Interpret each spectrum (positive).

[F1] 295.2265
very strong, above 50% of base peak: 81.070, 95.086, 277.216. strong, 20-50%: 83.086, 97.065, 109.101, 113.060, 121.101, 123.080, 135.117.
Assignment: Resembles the [M+H-H2O]+ spectrum of FA 18:2 (m/z 263.2369); the precursor differs by +O2. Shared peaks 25, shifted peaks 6. Ion formula C18H31O3+. The link is tentative. Elutes at 398 s.
Peak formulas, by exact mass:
- m/z 81.070 C6H9+
- m/z 83.086 C6H11+
- m/z 95.086 C7H11+
- m/z 97.065 C6H9O+ (loss of C12H22O2)
- m/z 109.101 C8H13+ (loss of C10H18O3)
- m/z 113.060 C6H9O2+ (loss of C12H22O)
- m/z 123.080 C8H11O+ (loss of C10H20O2)
- m/z 277.216 C18H29O2+ (loss of H2O)

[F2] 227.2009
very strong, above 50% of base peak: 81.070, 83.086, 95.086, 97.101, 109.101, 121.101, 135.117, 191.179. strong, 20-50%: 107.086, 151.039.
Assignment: Ion C14H27O2+, likely [M+H]+ of C14H26O2; structure open. Elutes at 399 s.
Candidates, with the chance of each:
- delta-Tetradecalactone, CCCCCCCCCC1CCCC(=O)O1 as [M+H]+ 0.13
- gamma-Tetradecalactone, CCCCCCCCCCC1CCC(=O)O1 as [M+H]+ 0.07
- hydroxytetradecanoate, CCCCCCCCCCCC(O)CC(=O)O as [M+H-H2O]+ 0.06
- not listed 0.74
Peak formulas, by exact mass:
- m/z 81.070 C6H9+ (loss of C8H18O2)
- m/z 83.086 C6H11+ (loss of C8H16O2)
- m/z 95.086 C7H11+ (loss of C7H16O2)
- m/z 97.101 C7H13+ (loss of C7H14O2)
- m/z 107.086 C8H11+ (loss of C6H16O2)
- m/z 109.101 C8H13+ (loss of C6H14O2)
- m/z 191.179 C14H23+ (loss of 2 H2O)

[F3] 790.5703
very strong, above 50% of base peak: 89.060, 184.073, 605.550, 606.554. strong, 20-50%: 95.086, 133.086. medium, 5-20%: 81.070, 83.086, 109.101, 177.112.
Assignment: ether phosphatidylcholine; PC O-38:7; C46H80NO7P; [M+H]+. Sum composition; the individual chains are not resolved. Elutes at 400 s.
Peak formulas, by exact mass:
- m/z 81.070 C6H9+
- m/z 83.086 C6H11+
- m/z 95.086 C7H11+
- m/z 109.101 C8H13+
- m/z 184.073 C5H15NO4P+
- m/z 605.550 C39H73O4+ (loss of C7H8NO3P)

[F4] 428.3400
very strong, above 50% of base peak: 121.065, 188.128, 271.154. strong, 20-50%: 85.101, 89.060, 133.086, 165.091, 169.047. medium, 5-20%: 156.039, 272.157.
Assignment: Ion formula C24H46NO5+; adduct and structure open. Elutes at 401 s.
Peak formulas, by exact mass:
- m/z 85.101 C6H13+
- m/z 121.065 C8H9O+
- m/z 165.091 C10H13O2+
- m/z 188.128 C9H18NO3+
- m/z 271.154 C14H23O5+ (loss of C10H23N)

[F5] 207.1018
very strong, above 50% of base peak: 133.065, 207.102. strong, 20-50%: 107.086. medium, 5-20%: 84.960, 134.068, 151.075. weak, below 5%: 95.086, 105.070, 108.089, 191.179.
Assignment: Ion formula C12H15O3+; adduct and structure open. Elutes at 400 s.
Peak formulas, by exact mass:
- m/z 95.086 C7H11+ (loss of C5H4O3)
- m/z 107.086 C8H11+ (loss of C4H4O3)
- m/z 133.065 C9H9O+ (loss of C3H6O2)
- m/z 151.075 C9H11O2+ (loss of C3H4O)
- m/z 207.102 C12H15O3+ precursor

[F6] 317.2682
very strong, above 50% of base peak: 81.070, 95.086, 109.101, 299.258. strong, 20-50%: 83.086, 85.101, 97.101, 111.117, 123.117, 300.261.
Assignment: [M+H]+ of MG 15:0, C18H36O4. Elutes at 403 s.
Peak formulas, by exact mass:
- m/z 81.070 C6H9+
- m/z 83.086 C6H11+
- m/z 85.101 C6H13+
- m/z 95.086 C7H11+
- m/z 97.101 C7H13+
- m/z 109.101 C8H13+
- m/z 111.117 C8H15+
- m/z 299.258 C18H35O3+ (loss of H2O)

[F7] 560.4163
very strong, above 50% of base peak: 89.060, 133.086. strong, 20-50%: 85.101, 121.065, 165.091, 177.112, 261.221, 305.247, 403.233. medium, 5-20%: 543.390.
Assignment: Ion C30H58NO8+, likely [M+NH4]+ of C30H54O8; structure open. Elutes at 402 s.
Peak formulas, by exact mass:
- m/z 85.101 C6H13+
- m/z 121.065 C8H9O+
- m/z 165.091 C10H13O2+
- m/z 261.221 C18H29O+
- m/z 305.247 C20H33O2+
- m/z 403.233 C20H35O8+ (loss of C10H23N)
- m/z 543.390 C30H55O8+ (loss of NH3)

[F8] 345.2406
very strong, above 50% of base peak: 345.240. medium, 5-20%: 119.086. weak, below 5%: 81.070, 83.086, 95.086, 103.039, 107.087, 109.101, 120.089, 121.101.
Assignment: Ion formula C20H34NaO3+; adduct and structure open. This ion alone may not settle the call. Elutes at 401 s.
Peak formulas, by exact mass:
- m/z 81.070 C6H9+
- m/z 83.086 C6H11+
- m/z 95.086 C7H11+
- m/z 103.039 C4H7O3+
- m/z 109.101 C8H13+
- m/z 119.086 C9H11+
- m/z 345.240 C20H34NaO3+ precursor

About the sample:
Organisms in the study include: Homo sapiens, Propionibacterium acnes
Instrument: Q Exactive
Preparation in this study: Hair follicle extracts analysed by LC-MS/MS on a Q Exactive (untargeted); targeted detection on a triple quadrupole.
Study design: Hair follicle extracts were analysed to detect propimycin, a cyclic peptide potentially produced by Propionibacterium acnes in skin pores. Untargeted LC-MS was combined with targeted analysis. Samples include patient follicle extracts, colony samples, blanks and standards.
Title: hair follicles propimycin detection
Accession: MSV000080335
